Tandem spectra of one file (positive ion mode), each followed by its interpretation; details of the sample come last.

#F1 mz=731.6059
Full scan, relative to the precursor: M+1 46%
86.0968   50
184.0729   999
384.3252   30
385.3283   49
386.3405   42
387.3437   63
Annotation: sphingomyelin; SM 36:1;O2; C41H83N2O6P; [M+H]+. Only the total of carbons and double bonds is known. RT = 756 s Energy setting: 30.
Peak assignments: 86.0968: C5H12N+ | 184.0729: C5H15NO4P+

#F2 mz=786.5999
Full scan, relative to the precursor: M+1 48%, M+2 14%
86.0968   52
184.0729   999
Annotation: Ion formula C44H85NO8P+; adduct and structure open. RT = 800 s Energy setting: 30.
Peak assignments: 86.0968: C5H12N+ | 184.0729: C5H15NO4P+

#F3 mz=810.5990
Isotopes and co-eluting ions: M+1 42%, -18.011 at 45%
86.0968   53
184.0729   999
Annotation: [M+H]+ of PC 38:4, C46H84NO8P (rule-based lipid annotation). RT = 727 s Energy setting: 30.
Peak assignments: 86.0968: C5H12N+ | 184.0729: C5H15NO4P+

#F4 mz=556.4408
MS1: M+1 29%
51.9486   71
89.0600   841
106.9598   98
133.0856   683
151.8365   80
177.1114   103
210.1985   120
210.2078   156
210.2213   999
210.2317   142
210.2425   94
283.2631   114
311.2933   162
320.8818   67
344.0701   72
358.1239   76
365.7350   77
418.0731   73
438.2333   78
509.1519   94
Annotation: Ion formula C28H62NO9+; adduct and structure open. Class: Organooxygen compounds. RT = 794 s Energy setting: 30.
Peak assignments: 89.0600: C4H9O2+ | 133.0856: C6H13O3+ | 177.1114: C8H17O4+ | 210.2213: C14H28N+ | 283.2631: C18H35O2+

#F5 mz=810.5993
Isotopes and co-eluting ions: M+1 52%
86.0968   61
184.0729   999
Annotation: Fragments are those of a phosphatidylcholine. Mass fits PC 38:4, C46H84NO8P, as [M+H]+. Only the total of carbons and double bonds is known. RT = 790 s Energy setting: 30.
Peak assignments: 86.0968: C5H12N+ | 184.0729: C5H15NO4P+

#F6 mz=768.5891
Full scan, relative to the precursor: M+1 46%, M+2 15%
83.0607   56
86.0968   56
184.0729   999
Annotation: ether phosphatidylcholine; PC O-36:4; C44H82NO7P; [M+H]+. RT = 746 s Energy setting: 30.
Peak assignments: 86.0968: C5H12N+ | 184.0729: C5H15NO4P+

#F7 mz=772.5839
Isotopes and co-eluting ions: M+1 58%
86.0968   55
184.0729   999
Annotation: Ion formula C43H83NO8P+; adduct and structure open. Class: Glycerophospholipids. RT = 744 s Energy setting: 30.
Peak assignments: 86.0968: C5H12N+ | 184.0729: C5H15NO4P+

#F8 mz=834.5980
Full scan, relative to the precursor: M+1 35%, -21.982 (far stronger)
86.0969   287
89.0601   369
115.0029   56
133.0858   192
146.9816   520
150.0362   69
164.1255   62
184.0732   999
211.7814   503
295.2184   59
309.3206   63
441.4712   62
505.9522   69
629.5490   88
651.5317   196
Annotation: Ion formula C46H86NNaO8P+; adduct and structure open. Class: Glycerophospholipids. This ion alone may not settle the call. RT = 829 s Energy setting: 30.
Peak assignments: 86.0969: C5H12N+ | 115.0029: C4H3O4+ | 146.9816: C2H5NaO4P+ | 629.5490: C39H74NaO4+

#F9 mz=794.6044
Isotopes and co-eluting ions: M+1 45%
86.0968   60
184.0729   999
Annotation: C46H85NO7P+; most likely C46H84NO7P as [M+H]+. No structure assigned. Class: Glycerophospholipids. RT = 748 s Energy setting: 30.
Peak assignments: 86.0968: C5H12N+ | 184.0729: C5H15NO4P+

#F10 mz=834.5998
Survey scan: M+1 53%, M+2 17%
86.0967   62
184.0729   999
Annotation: Lipid: PC 40:6 (C48H84NO8P, [M+H]+). Sum composition; the individual chains are not resolved. RT = 765 s Energy setting: 30.
Peak assignments: 86.0967: C5H12N+ | 184.0729: C5H15NO4P+

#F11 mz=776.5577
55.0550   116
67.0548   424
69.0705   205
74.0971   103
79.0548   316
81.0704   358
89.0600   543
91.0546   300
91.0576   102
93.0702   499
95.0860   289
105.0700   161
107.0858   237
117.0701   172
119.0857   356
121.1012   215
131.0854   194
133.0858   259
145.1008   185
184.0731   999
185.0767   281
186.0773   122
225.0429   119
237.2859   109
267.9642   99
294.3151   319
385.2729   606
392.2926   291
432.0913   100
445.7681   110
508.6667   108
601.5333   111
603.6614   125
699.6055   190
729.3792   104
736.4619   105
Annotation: Ion formula C45H79NO7P+; adduct and structure open. Class: Glycerophospholipids. RT = 817 s Energy setting: 30.
Peak assignments: 55.0550: C4H7+ | 67.0548: C5H7+ | 69.0705: C5H9+ | 74.0971: C4H12N+ | 79.0548: C6H7+ | 81.0704: C6H9+ | 91.0546: C7H7+ | 93.0702: C7H9+ | 95.0860: C7H11+ | 105.0700: C8H9+ | 107.0858: C8H11+ | 117.0701: C9H9+ | 119.0857: C9H11+ | 121.1012: C9H13+ | 131.0854: C10H11+ | 145.1008: C11H13+ | 184.0731: C5H15NO4P+ | 225.0429: C13H7NO3+• | 294.3151: C20H40N+ | 385.2729: C18H42O6P+ | 392.2926: C20H43NO4P+

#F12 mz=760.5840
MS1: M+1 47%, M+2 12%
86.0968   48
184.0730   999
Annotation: PC 34:1, C42H82NO8P, [M+H]+; phosphatidylcholine by its class-specific fragments. Sum composition; the individual chains are not resolved. RT = 775 s Energy setting: 30.
Peak assignments: 86.0968: C5H12N+ | 184.0730: C5H15NO4P+

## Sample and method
Instrument: Thermo Q Exactive HF-X Orbitrap
Preparation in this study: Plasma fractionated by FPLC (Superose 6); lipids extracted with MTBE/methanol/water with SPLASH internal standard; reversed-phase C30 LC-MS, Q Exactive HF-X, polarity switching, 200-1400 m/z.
Run type: pooled QC
Method: reversed phase C30, polarity switching
Run details: chromatography: Reversed phase; Thermo Accucore C30 (150 x 2.1 mm, 2.6 µm); material: Blood (plasma); sec fraction: QC Pool
Dataset: Lipidomics characterization from plasma VLDL fractions isolated from human PNPLA3 wild type and human PNPLA3(I148M) knock in mice.
